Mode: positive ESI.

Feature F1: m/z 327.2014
strong (>30%): 89.060 [C4H9O2+ from *CCOCCO] 133.088
medium (5-30%): 99.046 [C5H7O2+] 149.073 167.084 [C13H11+] 177.115 327.205 [precursor]
weak (<5%): 134.090 207.114
-> Best structure, with high confidence: heptaethylene glycol, OCCOCCOCCOCCOCCOCCOCCO (C14H30O8, [M+H]+). Retention time: 1.8 min.
Chance of each structure for C14H30O8 [M+H]+: heptaethylene glycol, OCCOCCOCCOCCOCCOCCOCCO (98%); not listed (2%)

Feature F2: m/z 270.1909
strong (>30%): 89.060 [C4H9O2+] 103.076 [C5H11O2+ from *CCOCCOC] 133.086 253.164 [C11H25O6+]
medium (5-30%): 104.079 147.101 [C7H15O3+ from *CCOCCOCCOC] 177.112 [C8H17O4+] 254.168
-> Best structure, with high confidence: 2,5,8,11,14-Pentaoxahexadecan-16-ol, COCCOCCOCCOCCOCCO (C11H24O6, [M+NH4]+). Retention time: 1.9 min.
Chance of each structure for C11H24O6 [M+NH4]+: 2,5,8,11,14-Pentaoxahexadecan-16-ol, COCCOCCOCCOCCOCCO (95%); not listed (5%)

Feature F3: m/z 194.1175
strong (>30%): 135.044 [C8H7O2+] 194.117 [precursor]
medium (5-30%): 89.061 114.129 149.073 170.976
weak (<5%): 107.049 [C7H7O+] 121.078 136.048 177.066
-> The ion is C11H16NO2+. Retention time: 1.9 min.

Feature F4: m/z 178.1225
strong (>30%): 119.049 [C8H7O+] 178.122 [precursor]
medium (5-30%): 91.023 91.055 [C7H7+] 134.976 161.071 172.953 174.987
weak (<5%): 116.965 120.054
-> The ion is C11H16NO+. Retention time: 1.9 min.

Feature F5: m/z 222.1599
strong (>30%): 75.100 100.076 [C5H10NO+] 149.071 [C8H9N2O+] 222.160 [precursor]
medium (5-30%): 121.076 [C7H9N2+] 151.086 [C8H11N2O+]
weak (<5%): 101.079 124.076 [C7H10NO+] 150.074 155.974
-> C12H20N3O+; most likely C12H19N3O as [M+H]+. No structure assigned. Retention time: 2.0 min.
Chance of each structure for C12H19N3O [M+H]+: 3-(3-amino-4-methylphenyl)-1,1-diethylurea, CCN(CC)C(=O)Nc1ccc(C)c(N)c1 (12%); 3-(3-amino-2-methylphenyl)-1,1-diethylurea, CCN(CC)C(=O)Nc1cccc(N)c1C (11%); 3-(5-amino-2-methylphenyl)-1,1-diethylurea, CCN(CC)C(=O)Nc1cc(N)ccc1C (8%); not listed (69%)

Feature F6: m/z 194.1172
strong (>30%): 135.044 [C8H7O2+] 194.117 [precursor]
medium (5-30%): 89.061 114.129 136.049 170.974
weak (<5%): 107.050 [C7H7O+] 142.980 149.073 172.955
-> The ion is C11H16NO2+. Retention time: 2.0 min.

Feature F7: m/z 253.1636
strong (>30%): 89.060 [C4H9O2+] 103.076 [C5H11O2+] 149.071 209.138 [C9H21O5+]
medium (5-30%): 106.067 123.093 133.086 140.107 147.101 [C7H15O3+] 213.923
-> C11H25O6+; most likely C11H24O6 as [M+H]+. No structure assigned. Retention time: 2.1 min.
Chance of each structure for C11H24O6 [M+H]+: 2,5,8,11,14-Pentaoxahexadecan-16-ol, COCCOCCOCCOCCOCCO (12%); not listed (88%)

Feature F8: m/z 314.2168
strong (>30%): 89.060 [C4H9O2+] 103.076 [C5H11O2+] 133.086 147.101 [C7H15O3+] 297.190 [C13H29O7+]
medium (5-30%): 104.079 177.112 298.194
-> C13H32NO7+; most likely C13H28O7 as [M+NH4]+. No structure assigned. Class: Organooxygen compounds. Retention time: 2.1 min.
Chance of each structure for C13H28O7 [M+NH4]+: hexaethylene glycol monomethyl ether, COCCOCCOCCOCCOCCOCCO (50%); not listed (50%)

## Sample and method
Species: Homo sapiens
MS platform: Q Exactive
Preparation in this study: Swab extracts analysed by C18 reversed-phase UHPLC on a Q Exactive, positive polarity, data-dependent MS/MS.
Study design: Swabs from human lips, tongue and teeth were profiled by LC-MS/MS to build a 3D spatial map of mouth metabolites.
Material: mouth swab
Method: C18 RP-UHPLC, Q Exactive, positive mode
Study: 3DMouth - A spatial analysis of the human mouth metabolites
